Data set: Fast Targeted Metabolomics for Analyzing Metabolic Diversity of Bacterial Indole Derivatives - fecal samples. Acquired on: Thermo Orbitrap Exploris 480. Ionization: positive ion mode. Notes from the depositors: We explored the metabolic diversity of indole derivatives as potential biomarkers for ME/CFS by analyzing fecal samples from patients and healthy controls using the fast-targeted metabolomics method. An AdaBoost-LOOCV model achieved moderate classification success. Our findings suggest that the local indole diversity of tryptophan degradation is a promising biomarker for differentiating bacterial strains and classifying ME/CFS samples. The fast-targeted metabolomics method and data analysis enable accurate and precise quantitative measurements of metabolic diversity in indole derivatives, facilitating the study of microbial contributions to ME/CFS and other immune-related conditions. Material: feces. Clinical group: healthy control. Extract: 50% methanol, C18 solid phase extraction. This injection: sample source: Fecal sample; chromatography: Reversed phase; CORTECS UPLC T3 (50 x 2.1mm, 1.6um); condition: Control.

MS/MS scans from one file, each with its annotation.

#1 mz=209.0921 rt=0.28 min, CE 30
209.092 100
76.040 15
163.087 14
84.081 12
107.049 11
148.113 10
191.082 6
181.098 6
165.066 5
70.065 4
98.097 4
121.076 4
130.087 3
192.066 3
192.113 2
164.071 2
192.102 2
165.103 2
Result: Likely formula C10H12N2O3 ([M+H]+, ion C10H13N2O3+). Estimated probability 0.79.
Peaks:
- 209.092 C10H13N2O3+ precursor
- 192.066 C10H10NO3+ (loss of NH3)
- 191.082 C10H11N2O2+ (loss of H2O)
- 181.098 C9H13N2O2+ (loss of CO)
- 165.103 C9H13N2O+ (loss of CO2)
- 165.066 C8H9N2O2+ (loss of C2H4O)
- 164.071 C9H10NO2+ (loss of CH3NO)
- 163.087 C9H11N2O+ (loss of CH2O2)
- 121.076 C7H9N2+ (loss of C3H4O3)
- 107.049 C7H7O+ (loss of C3H6N2O2)
- 84.081 C5H10N+ (loss of C5H3NO3)
- 76.040 C2H6NO2+ (loss of C8H7NO)
- 70.065 C4H8N+ (loss of C6H5NO3)

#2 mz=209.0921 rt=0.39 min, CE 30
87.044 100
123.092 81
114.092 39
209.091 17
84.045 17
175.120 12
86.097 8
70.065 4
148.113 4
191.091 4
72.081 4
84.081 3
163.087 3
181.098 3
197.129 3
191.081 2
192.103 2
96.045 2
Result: Likely formula C10H12N2O3 ([M+H]+, ion C10H13N2O3+). Estimated probability 0.74.
Peaks:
- 209.091 C10H13N2O3+ precursor
- 123.092 C7H11N2+ (loss of C3H2O3)
- 87.044 C4H7O2+ (loss of C6H6N2O)
- 84.045 C4H6NO+ (loss of C6H7NO2)
- 70.065 C4H8N+ (loss of C6H5NO3)

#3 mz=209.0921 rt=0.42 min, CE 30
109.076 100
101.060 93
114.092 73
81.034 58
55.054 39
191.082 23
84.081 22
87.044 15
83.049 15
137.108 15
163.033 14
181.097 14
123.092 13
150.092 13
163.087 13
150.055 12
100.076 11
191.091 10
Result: Likely formula C10H12N2O3 ([M+H]+, ion C10H13N2O3+). Estimated probability 0.82.
Peaks:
- 191.082 C10H11N2O2+ (loss of H2O)
- 181.097 C9H13N2O2+ (loss of CO)
- 163.087 C9H11N2O+ (loss of CH2O2)
- 150.092 C9H12NO+ (loss of CHNO2)
- 150.055 C8H8NO2+ (loss of C2H5NO)
- 137.108 C8H13N2+ (loss of C2O3)
- 123.092 C7H11N2+ (loss of C3H2O3)
- 109.076 C6H9N2+ (loss of C4H4O3)
- 101.060 C5H9O2+ (loss of C5H4N2O)
- 100.076 C5H10NO+ (loss of C5H3NO2)
- 87.044 C4H7O2+ (loss of C6H6N2O)
- 84.081 C5H10N+ (loss of C5H3NO3)
- 83.049 C5H7O+ (loss of C5H6N2O2)
- 81.034 C5H5O+ (loss of C5H8N2O2)
- 55.054 C4H7+ (loss of C6H6N2O3)

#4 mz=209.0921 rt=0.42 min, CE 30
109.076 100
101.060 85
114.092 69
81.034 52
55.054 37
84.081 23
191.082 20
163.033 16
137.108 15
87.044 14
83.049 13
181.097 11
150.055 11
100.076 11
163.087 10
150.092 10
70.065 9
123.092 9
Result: Unassigned.

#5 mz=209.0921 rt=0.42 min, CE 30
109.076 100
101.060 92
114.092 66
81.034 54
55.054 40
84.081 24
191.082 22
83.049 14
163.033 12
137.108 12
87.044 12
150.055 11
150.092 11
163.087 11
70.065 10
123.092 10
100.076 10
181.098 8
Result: Unknown.

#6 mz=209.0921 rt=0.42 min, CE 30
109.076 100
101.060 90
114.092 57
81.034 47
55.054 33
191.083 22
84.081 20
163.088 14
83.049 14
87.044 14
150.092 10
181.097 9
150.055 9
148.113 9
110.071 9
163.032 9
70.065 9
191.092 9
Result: Unassigned.

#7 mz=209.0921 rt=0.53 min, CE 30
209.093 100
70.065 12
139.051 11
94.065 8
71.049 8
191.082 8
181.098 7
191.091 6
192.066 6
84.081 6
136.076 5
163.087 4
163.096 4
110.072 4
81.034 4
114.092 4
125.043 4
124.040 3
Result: Likely formula C10H12N2O3 ([M+H]+, ion C10H13N2O3+). Estimated probability 0.77.
Peaks:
- 209.093 C10H13N2O3+ precursor
- 192.066 C10H10NO3+ (loss of NH3)
- 191.082 C10H11N2O2+ (loss of H2O)
- 181.098 C9H13N2O2+ (loss of CO)
- 163.087 C9H11N2O+ (loss of CH2O2)
- 139.051 C6H7N2O2+ (loss of C4H6O)
- 136.076 C8H10NO+ (loss of C2H3NO2)
- 124.040 C6H6NO2+ (loss of C4H7NO)
- 94.065 C6H8N+ (loss of C4H5NO3)
- 84.081 C5H10N+ (loss of C5H3NO3)
- 81.034 C5H5O+ (loss of C5H8N2O2)
- 71.049 C4H7O+ (loss of C6H6N2O2)
- 70.065 C4H8N+ (loss of C6H5NO3)

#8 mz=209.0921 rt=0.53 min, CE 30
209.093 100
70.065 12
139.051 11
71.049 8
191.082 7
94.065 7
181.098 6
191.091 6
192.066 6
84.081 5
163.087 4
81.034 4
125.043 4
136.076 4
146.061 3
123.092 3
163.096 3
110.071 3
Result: Likely formula C10H12N2O3 ([M+H]+, ion C10H13N2O3+). Estimated probability 0.77.
Peaks:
- 209.093 C10H13N2O3+ precursor
- 192.066 C10H10NO3+ (loss of NH3)
- 191.082 C10H11N2O2+ (loss of H2O)
- 181.098 C9H13N2O2+ (loss of CO)
- 163.087 C9H11N2O+ (loss of CH2O2)
- 146.061 C9H8NO+ (loss of CH5NO2)
- 139.051 C6H7N2O2+ (loss of C4H6O)
- 136.076 C8H10NO+ (loss of C2H3NO2)
- 123.092 C7H11N2+ (loss of C3H2O3)
- 94.065 C6H8N+ (loss of C4H5NO3)
- 84.081 C5H10N+ (loss of C5H3NO3)
- 81.034 C5H5O+ (loss of C5H8N2O2)
- 71.049 C4H7O+ (loss of C6H6N2O2)
- 70.065 C4H8N+ (loss of C6H5NO3)
